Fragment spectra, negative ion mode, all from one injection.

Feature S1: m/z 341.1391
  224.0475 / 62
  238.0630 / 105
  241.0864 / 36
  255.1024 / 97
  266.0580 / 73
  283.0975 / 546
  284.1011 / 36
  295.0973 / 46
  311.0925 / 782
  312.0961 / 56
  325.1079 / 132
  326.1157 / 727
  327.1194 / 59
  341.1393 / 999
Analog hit: 3-(3,4-dimethoxyphenyl)-6-hydroxy-4-methyl-2H-chromen-2-one | COc1ccc(-c2c(C)c3cc(O)ccc3oc2=O)cc1OC | [M-H]- | delta +30.0470 | +C2H6. That gives C20H22O5 ([M-H]-). Treat the relationship as a lead only. Energy setting: 27.5.
Peak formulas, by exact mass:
  255.1024: C16H15O3- (loss of C4H6O2)
  283.0975: C17H15O4- (loss of C3H6O)
  295.0973: C18H15O4- (loss of C2H6O)
  311.0925: C18H15O5- (loss of C2H6)
  325.1079: C19H17O5- (loss of CH4)
  326.1157: C19H18O5-•
  341.1393: precursor

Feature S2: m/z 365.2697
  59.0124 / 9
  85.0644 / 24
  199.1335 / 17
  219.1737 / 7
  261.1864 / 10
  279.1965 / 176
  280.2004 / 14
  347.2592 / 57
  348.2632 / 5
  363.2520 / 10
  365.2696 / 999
Ion C22H37O4-, likely [M-H]- of C22H38O4; structure open. Estimated probability 1.00. Energy setting: 27.5.
Possible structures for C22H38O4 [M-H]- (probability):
  9% CCCCC(O)c1oc(CCCCCCCCCCC(=O)O)c(C)c1C (in silico)
  6% CC(C)=CCCC(C)(O)CCC1CCC(=O)C1CCCCCCC(=O)O
  85% not listed
Peak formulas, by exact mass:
  199.1335: C11H19O3- (loss of C11H18O)
  261.1864: C17H25O2- (loss of C5H12O2)
  279.1965: C17H27O3- (loss of C5H10O)
  347.2592: C22H35O3- (loss of H2O)
  365.2696: precursor

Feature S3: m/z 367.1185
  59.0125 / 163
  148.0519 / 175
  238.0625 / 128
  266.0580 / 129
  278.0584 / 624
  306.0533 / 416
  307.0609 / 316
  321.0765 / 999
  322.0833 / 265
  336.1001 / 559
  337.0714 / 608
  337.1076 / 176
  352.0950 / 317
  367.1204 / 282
Ion C21H19O6-, likely [M-H]- of C21H20O6; structure open. Estimated probability 0.99. Energy setting: 27.5.
Peak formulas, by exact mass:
  266.0580: C16H10O4-•
  278.0584: C17H10O4-•
  306.0533: C18H10O5-•
  321.0765: C19H13O5- (loss of C2H6O)
  336.1001: C20H16O5-•
  337.0714: C19H13O6- (loss of C2H6)
  352.0950: C20H16O6-•
  367.1204: precursor

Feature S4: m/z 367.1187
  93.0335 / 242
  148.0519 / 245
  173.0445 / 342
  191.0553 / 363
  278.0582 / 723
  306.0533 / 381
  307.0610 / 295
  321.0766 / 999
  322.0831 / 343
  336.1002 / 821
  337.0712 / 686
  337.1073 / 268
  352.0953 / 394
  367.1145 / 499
Ion C21H19O6-, likely [M-H]- of C21H20O6; structure open. Estimated probability 0.98. Energy setting: 27.5.
Peak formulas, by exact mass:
  278.0582: C17H10O4-•
  306.0533: C18H10O5-•
  307.0610: C18H11O5- (loss of C3H8O)
  321.0766: C19H13O5- (loss of C2H6O)
  336.1002: C20H16O5-•
  352.0953: C20H16O6-•

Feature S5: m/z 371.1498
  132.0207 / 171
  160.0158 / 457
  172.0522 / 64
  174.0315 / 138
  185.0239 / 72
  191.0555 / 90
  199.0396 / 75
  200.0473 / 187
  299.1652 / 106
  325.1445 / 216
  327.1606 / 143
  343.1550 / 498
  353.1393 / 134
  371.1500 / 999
Ion formula C21H23O6-; adduct and structure open. Estimated probability 0.99. Energy setting: 27.5.
Peak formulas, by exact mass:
  199.0396: C12H7O3- (loss of C9H16O3)
  299.1652: C19H23O3- (loss of C2O3)
  325.1445: C20H21O4- (loss of CH2O2)
  327.1606: C20H23O4- (loss of CO2)
  343.1550: C20H23O5- (loss of CO)
  353.1393: C21H21O5- (loss of H2O)
  371.1500: precursor

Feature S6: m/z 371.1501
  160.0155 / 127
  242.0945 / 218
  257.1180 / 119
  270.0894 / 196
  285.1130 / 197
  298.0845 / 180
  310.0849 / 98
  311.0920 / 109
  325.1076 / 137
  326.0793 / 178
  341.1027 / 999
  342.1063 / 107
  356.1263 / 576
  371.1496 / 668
Ion formula C21H23O6-; adduct and structure open. Estimated probability 1.00. Energy setting: 27.5.
Peak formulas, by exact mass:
  242.0945: C15H14O3-•
  257.1180: C16H17O3- (loss of C5H6O3)
  270.0894: C16H14O4-•
  285.1130: C17H17O4- (loss of C4H6O2)
  298.0845: C17H14O5-•
  341.1027: C19H17O6- (loss of C2H6)
  356.1263: C20H20O6-•
  371.1496: precursor

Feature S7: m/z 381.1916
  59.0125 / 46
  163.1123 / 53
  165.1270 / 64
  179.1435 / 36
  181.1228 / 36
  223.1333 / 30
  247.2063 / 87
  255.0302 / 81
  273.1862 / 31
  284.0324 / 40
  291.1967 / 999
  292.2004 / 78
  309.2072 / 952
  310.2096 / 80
Ion formula C20H29O7-; adduct and structure open. Estimated probability 0.98. Energy setting: 27.5.
Peak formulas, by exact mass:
  163.1123: C11H15O-
  247.2063: C17H27O- (loss of C3H2O6)
  291.1967: C18H27O3- (loss of C2H2O4)
  309.2072: C18H29O4- (loss of C2O3)

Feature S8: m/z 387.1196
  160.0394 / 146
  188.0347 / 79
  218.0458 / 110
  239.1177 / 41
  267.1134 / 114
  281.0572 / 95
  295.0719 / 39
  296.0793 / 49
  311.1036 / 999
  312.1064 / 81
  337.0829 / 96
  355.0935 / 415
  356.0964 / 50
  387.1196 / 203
Ion C19H19N2O7-, likely [M-H]- of C19H20N2O7; structure open. Estimated probability 0.96. Energy setting: 27.5.
Peak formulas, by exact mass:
  218.0458: C11H8NO4- (loss of C8H11NO3)
  281.0572: C15H9N2O4- (loss of C4H10O3)
  311.1036: C17H15N2O4- (loss of C2H4O3)
  337.0829: C18H13N2O5- (loss of CH6O2)
  355.0935: C18H15N2O6- (loss of CH4O)
  387.1196: precursor

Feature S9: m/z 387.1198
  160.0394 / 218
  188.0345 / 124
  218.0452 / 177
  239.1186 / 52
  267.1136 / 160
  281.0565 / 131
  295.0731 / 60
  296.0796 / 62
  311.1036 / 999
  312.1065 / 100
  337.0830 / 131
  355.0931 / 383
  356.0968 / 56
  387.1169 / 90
Ion C19H19N2O7-, likely [M-H]- of C19H20N2O7; structure open. Estimated probability 0.96. Energy setting: 27.5.
Peak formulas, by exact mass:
  239.1186: C15H15N2O- (loss of C4H4O6)
  267.1136: C16H15N2O2- (loss of C3H4O5)
  281.0565: C15H9N2O4- (loss of C4H10O3)
  295.0731: C16H11N2O4- (loss of C3H8O3)
  311.1036: C17H15N2O4- (loss of C2H4O3)
  337.0830: C18H13N2O5- (loss of CH6O2)
  387.1169: precursor

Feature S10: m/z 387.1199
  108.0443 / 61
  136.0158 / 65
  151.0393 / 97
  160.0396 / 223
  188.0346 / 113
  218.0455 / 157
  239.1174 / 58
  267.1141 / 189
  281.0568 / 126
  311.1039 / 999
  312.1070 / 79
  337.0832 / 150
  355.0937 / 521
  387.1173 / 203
Ion C19H19N2O7-, likely [M-H]- of C19H20N2O7; structure open. Estimated probability 0.96. Energy setting: 27.5.
Peak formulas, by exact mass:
  218.0455: C11H8NO4- (loss of C8H11NO3)
  267.1141: C16H15N2O2- (loss of C3H4O5)
  281.0568: C15H9N2O4- (loss of C4H10O3)
  311.1039: C17H15N2O4- (loss of C2H4O3)
  337.0832: C18H13N2O5- (loss of CH6O2)
  355.0937: C18H15N2O6- (loss of CH4O)
  387.1173: precursor

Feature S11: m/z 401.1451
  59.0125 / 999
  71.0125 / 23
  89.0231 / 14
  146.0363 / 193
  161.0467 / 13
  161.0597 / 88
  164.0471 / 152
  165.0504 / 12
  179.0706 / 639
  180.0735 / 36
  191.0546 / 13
Best formula C20H23FN4O2S as [M-H]-; not identified further. Energy setting: 27.5.
Peak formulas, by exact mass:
  146.0363: C7H4N3O-
  164.0471: C7H6N3O2-
  179.0706: C8H9N3O2-•

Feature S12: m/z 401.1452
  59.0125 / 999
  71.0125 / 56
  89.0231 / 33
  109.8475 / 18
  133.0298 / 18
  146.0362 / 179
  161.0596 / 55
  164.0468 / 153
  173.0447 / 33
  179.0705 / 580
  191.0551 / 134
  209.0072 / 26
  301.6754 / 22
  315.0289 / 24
Formula C20H23FN4O2S ([M-H]-), rings plus double bonds: 11. No structure assigned. Energy setting: 27.5.
Peak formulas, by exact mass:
  146.0362: C7H4N3O-
  164.0468: C7H6N3O2-
  179.0705: C8H9N3O2-•
  191.0551: C8H12FO2S-

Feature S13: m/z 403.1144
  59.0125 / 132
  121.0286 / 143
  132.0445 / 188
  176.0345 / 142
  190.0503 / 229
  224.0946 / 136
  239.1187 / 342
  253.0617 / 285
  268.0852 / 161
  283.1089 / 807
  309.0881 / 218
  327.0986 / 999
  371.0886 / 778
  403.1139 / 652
Ion C19H19N2O8-, likely [M-H]- of C19H20N2O8; structure open. Estimated probability 0.92. Energy setting: 27.5.
Peak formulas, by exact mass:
  239.1187: C15H15N2O- (loss of C4H4O7)
  253.0617: C14H9N2O3- (loss of C5H10O5)
  268.0852: C15H12N2O3-•
  283.1089: C16H15N2O3- (loss of C3H4O5)
  309.0881: C17H13N2O4- (loss of C2H6O4)
  327.0986: C17H15N2O5- (loss of C2H4O3)
  371.0886: C18H15N2O7- (loss of CH4O)
  403.1139: precursor

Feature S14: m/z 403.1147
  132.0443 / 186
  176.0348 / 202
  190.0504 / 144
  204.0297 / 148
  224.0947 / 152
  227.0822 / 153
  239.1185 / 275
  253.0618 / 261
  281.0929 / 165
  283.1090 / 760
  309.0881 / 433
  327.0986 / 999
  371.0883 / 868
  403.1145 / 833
Ion C19H19N2O8-, likely [M-H]- of C19H20N2O8; structure open. Estimated probability 0.91. Energy setting: 27.5.
Peak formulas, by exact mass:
  176.0348: C9H6NO3-
  190.0504: C10H8NO3-
  204.0297: C10H6NO4- (loss of C9H13NO4)
  227.0822: C13H11N2O2- (loss of C6H8O6)
  239.1185: C15H15N2O- (loss of C4H4O7)
  253.0618: C14H9N2O3- (loss of C5H10O5)
  281.0929: C16H13N2O3- (loss of C3H6O5)
  283.1090: C16H15N2O3- (loss of C3H4O5)
  309.0881: C17H13N2O4- (loss of C2H6O4)
  327.0986: C17H15N2O5- (loss of C2H4O3)
  371.0883: C18H15N2O7- (loss of CH4O)
  403.1145: precursor

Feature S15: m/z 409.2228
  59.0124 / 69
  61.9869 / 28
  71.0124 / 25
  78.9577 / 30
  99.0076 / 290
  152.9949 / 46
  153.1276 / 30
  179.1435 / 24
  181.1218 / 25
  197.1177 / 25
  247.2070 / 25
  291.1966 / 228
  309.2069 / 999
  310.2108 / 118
Ion formula C22H33O7-; adduct and structure open. Estimated probability 0.99. Energy setting: 27.5.
Peak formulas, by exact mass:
  291.1966: C18H27O3- (loss of C4H6O4)
  309.2069: C18H29O4- (loss of C4H4O3)

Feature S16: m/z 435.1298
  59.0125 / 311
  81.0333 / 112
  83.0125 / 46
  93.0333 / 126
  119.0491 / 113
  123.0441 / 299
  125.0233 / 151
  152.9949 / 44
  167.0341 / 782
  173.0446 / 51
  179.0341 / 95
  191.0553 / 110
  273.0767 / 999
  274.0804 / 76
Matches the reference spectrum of Phloridzin. Formula C21H24O10, ion [M-H]-, structure O=C(CCc1ccc(O)cc1)c1c(O)cc(O)cc1OC1OC(CO)C(O)C(O)C1O. Isomers are not excluded. Class: Phenylpropanoids and polyketides / Flavonoids. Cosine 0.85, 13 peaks. Energy setting: 27.5.
Peak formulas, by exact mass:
  273.0767: C15H13O5- (loss of C6H10O5)

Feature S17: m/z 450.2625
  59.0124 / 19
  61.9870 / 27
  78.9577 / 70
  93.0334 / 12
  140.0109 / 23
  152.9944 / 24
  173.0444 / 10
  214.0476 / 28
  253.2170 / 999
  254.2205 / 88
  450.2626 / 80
lysophosphatidylethanolamine; LPE 16:1; C21H42NO7P; [M-H]-. Energy setting: 27.5.
Peak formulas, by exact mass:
  253.2170: C16H29O2- (loss of C5H12NO5P)
  450.2626: precursor

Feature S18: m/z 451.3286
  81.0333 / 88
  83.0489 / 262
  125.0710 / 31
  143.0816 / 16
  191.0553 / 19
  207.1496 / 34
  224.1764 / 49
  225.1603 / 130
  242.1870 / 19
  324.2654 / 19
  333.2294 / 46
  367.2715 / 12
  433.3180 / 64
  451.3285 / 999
Ion formula C24H43N4O4-; adduct and structure open. Class: Lactams. Estimated probability 0.98. Energy setting: 27.5.
Peak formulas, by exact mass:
  81.0333: C3H3N3-•
  224.1764: C12H22N3O-
  242.1870: C12H24N3O2-
  324.2654: C18H34N3O2- (loss of C6H9NO2)
  333.2294: C18H29N4O2- (loss of C6H14O2)
  367.2715: C19H35N4O3- (loss of C5H8O)
  433.3180: C24H41N4O3- (loss of H2O)
  451.3285: precursor

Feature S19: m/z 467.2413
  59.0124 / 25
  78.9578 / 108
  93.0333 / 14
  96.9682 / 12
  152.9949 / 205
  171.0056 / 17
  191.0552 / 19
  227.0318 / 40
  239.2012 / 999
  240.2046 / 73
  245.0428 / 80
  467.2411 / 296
lysophosphatidylglycerol; LPG 15:1; C21H41O9P; [M-H]-. The chain is known only by its carbons and double bonds. Energy setting: 27.5.
Peak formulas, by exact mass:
  239.2012: C15H27O2-
  245.0428: C6H14O8P-
  467.2411: precursor

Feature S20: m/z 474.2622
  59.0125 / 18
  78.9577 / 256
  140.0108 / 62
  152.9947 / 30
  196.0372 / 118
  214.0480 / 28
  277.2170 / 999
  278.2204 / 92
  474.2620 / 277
Fragments are those of a lysophosphatidylethanolamine. Mass fits LPE 18:3, C23H42NO7P, as [M-H]-. Energy setting: 27.5.
Peak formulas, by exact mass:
  277.2170: C18H29O2- (loss of C5H12NO5P)
  474.2620: precursor

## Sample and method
Study organism: Lonicera japonica
Acquired on: Q Exactive
Dataset: Reference metabolome of Lonicera japonica, several tissues, redundant spectra removed
